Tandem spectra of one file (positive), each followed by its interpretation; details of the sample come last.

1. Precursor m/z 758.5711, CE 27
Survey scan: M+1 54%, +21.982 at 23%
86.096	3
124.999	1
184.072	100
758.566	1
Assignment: Lipid PC 34:2 (C42H80NO8P, [M+H]+); chains and positions are not fixed. Estimated probability 0.99. Retention time: 16.9 min.
Assigned peaks: 184.072 C5H15NO4P+; 758.566 precursor

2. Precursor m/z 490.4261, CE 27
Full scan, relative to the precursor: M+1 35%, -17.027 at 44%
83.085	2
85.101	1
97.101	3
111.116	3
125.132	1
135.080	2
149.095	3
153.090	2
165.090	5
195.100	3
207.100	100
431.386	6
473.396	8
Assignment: alpha-TOCHOPHERYL ACETATE, CC(=O)Oc1c(C)c(C)c2c(c1C)CCC(C)(CCCC(C)CCCC(C)CCCC(C)C)O2 or a close isomer (C31H52O3, [M+NH4]+). Class: Prenol lipids. Estimated probability 1.00. Retention time: 16.9 min.
Structure candidates for C31H52O3 [M+NH4]+, most likely first: alpha-TOCHOPHERYL ACETATE, CC(=O)Oc1c(C)c(C)c2c(c1C)CCC(C)(CCCC(C)CCCC(C)CCCC(C)C)O2 (39%); CCCCCCCCCCCCCCCCC1(C)CCc2c(C)c(OC(C)=O)c(C)c(C)c2O1 (5%); CC(=O)Oc1c(C)c(C)c2c(c1C)CCC(C)(CCCCC(C)CCCC(C)CCC(C)C)O2 (4%); CCC(C)CCCC(C)CCCC(C)CCC1(C)CCc2c(C)c(OC(C)=O)c(C)c(C)c2O1 (3%); CCC(CCCC(C)CCCC(C)C)CCC1(C)CCc2c(C)c(OC(C)=O)c(C)c(C)c2O1 (3%); none of these (46%)
Assigned peaks: 165.090 C10H13O2+; 207.100 C12H15O3+; 431.386 C29H51O2+ loss of C2H5NO; 473.396 C31H53O3+ loss of NH3

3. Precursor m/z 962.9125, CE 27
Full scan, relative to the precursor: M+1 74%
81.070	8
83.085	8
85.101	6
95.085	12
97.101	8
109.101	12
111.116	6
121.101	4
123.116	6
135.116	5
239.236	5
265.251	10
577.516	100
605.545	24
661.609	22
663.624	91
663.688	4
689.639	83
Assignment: Best ion formula, uncertain: C61H120NO6+. Retention time: 16.9 min.
Assigned peaks: 81.070 C6H9+; 83.085 C6H11+; 85.101 C6H13+; 95.085 C7H11+; 97.101 C7H13+; 109.101 C8H13+; 111.116 C8H15+; 123.116 C9H15+; 135.116 C10H15+; 239.236 C16H31O+; 265.251 C18H33O+; 577.516 C37H69O4+; 605.545 C39H73O4+; 661.609 C43H81O4+; 663.624 C43H83O4+; 689.639 C45H85O4+

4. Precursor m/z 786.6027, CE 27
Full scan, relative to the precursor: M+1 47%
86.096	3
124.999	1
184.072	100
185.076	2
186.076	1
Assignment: The ion is C44H85NO8P+. Class: Glycerophospholipids. Estimated probability 1.00. Retention time: 16.9 min.
Assigned peaks: 184.072 C5H15NO4P+

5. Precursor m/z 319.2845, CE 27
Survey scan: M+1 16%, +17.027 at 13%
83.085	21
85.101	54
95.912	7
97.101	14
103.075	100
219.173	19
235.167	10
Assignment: Ion C18H39O4+, likely [M+H]+ of C18H38O4; structure open. Class: Organooxygen compounds. Estimated probability 0.94. Retention time: 16.9 min.
Structure candidates for C18H38O4 [M+H]+, most likely first: 1-[2-[2-(2-methoxyethoxy)ethoxy]ethoxy]undecane, CCCCCCCCCCCOCCOCCOCCOC (11%); none of these (89%)
Assigned peaks: 83.085 C6H11+; 85.101 C6H13+; 97.101 C7H13+; 103.075 C5H11O2+

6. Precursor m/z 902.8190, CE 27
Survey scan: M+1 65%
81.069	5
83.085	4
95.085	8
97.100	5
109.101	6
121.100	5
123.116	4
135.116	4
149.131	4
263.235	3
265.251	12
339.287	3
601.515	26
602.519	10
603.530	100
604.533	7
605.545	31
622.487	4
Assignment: Ion C57H108NO6+, likely [M+NH4]+ of C57H104O6; structure open. Class: Glycerolipids. Estimated probability 0.97. Retention time: 16.9 min.
Assigned peaks: 81.069 C6H9+; 83.085 C6H11+; 95.085 C7H11+; 97.100 C7H13+; 109.101 C8H13+; 121.100 C9H13+; 265.251 C18H33O+; 601.515 C39H69O4+; 603.530 C39H71O4+; 605.545 C39H73O4+

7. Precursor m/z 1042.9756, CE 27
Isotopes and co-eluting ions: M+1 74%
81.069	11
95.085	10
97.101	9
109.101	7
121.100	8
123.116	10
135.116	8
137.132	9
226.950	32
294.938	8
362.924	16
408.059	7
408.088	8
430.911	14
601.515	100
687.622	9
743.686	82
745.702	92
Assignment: Ion C67H128NO6+, likely [M+NH4]+ of C67H124O6; structure open. Class: Glycerolipids. Estimated probability 0.96. Retention time: 16.9 min.
Assigned peaks: 81.069 C6H9+; 95.085 C7H11+; 97.101 C7H13+; 109.101 C8H13+; 121.100 C9H13+; 123.116 C9H15+; 135.116 C10H15+; 137.132 C10H17+; 601.515 C39H69O4+; 687.622 C45H83O4+; 743.686 C49H91O4+; 745.702 C49H93O4+

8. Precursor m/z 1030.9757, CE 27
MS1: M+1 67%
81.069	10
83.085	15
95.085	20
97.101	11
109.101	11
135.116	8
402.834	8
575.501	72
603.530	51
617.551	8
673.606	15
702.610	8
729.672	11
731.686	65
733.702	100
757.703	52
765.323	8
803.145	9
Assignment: Best ion formula, uncertain: C66H128NO6+. Retention time: 16.9 min.
Assigned peaks: 81.069 C6H9+; 83.085 C6H11+; 95.085 C7H11+; 97.101 C7H13+; 109.101 C8H13+; 135.116 C10H15+; 575.501 C37H67O4+; 603.530 C39H71O4+; 617.551 C40H73O4+; 673.606 C44H81O4+; 729.672 C48H89O4+; 731.686 C48H91O4+; 733.702 C48H93O4+; 757.703 C50H93O4+

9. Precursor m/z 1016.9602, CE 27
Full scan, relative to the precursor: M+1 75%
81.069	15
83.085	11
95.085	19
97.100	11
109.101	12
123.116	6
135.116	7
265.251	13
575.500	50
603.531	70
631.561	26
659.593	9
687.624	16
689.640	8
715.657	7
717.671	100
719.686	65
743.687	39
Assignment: Best ion formula, uncertain: C65H126NO6+. Retention time: 16.9 min.
Assigned peaks: 81.069 C6H9+; 83.085 C6H11+; 95.085 C7H11+; 97.100 C7H13+; 109.101 C8H13+; 123.116 C9H15+; 135.116 C10H15+; 265.251 C18H33O+; 575.500 C37H67O4+; 603.531 C39H71O4+; 631.561 C41H75O4+; 659.593 C43H79O4+; 687.624 C45H83O4+; 689.640 C45H85O4+; 715.657 C47H87O4+; 717.671 C47H89O4+; 719.686 C47H91O4+; 743.687 C49H91O4+

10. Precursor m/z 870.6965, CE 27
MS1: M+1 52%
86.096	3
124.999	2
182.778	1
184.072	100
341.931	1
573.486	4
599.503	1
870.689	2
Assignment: Ion C50H97NO8P+, likely [M+H]+ of C50H96NO8P; structure open. Class: Glycerophospholipids. Estimated probability 0.97. Retention time: 17.0 min.
Assigned peaks: 184.072 C5H15NO4P+; 870.689 precursor

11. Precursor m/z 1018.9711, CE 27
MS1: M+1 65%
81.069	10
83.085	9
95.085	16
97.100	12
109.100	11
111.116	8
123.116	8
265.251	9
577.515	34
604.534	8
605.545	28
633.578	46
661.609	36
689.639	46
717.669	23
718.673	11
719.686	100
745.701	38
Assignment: Best ion formula, uncertain: C65H128NO6+. Retention time: 17.0 min.
Assigned peaks: 81.069 C6H9+; 83.085 C6H11+; 95.085 C7H11+; 97.100 C7H13+; 109.100 C8H13+; 111.116 C8H15+; 123.116 C9H15+; 265.251 C18H33O+; 577.515 C37H69O4+; 605.545 C39H73O4+; 633.578 C41H77O4+; 661.609 C43H81O4+; 689.639 C45H85O4+; 717.669 C47H89O4+; 719.686 C47H91O4+; 745.701 C49H93O4+

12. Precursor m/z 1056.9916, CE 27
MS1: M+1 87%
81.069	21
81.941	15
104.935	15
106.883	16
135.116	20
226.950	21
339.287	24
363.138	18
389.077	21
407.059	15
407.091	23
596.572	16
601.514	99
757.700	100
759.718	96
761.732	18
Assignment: Ion C68H130NO6+, likely [M+NH4]+ of C68H126O6; structure open. Class: Glycerolipids. Estimated probability 1.00. Retention time: 17.0 min.
Assigned peaks: 81.069 C6H9+; 135.116 C10H15+; 339.287 C21H39O3+; 596.572 C41H74NO+; 601.514 C39H69O4+; 757.700 C50H93O4+; 759.718 C50H95O4+; 761.732 C50H97O4+

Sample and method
Source: Helicoverpa armigera
Mass spectrometer: Thermo Fusion Tribrid Orbitrap
Study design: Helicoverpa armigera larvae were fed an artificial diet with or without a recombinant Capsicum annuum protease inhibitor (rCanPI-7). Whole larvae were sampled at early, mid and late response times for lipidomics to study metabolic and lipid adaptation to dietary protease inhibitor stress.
Medium: artificial diet
Material: whole larvae
Time: mid response (12-24 h)
Method: positive mode
Treatment: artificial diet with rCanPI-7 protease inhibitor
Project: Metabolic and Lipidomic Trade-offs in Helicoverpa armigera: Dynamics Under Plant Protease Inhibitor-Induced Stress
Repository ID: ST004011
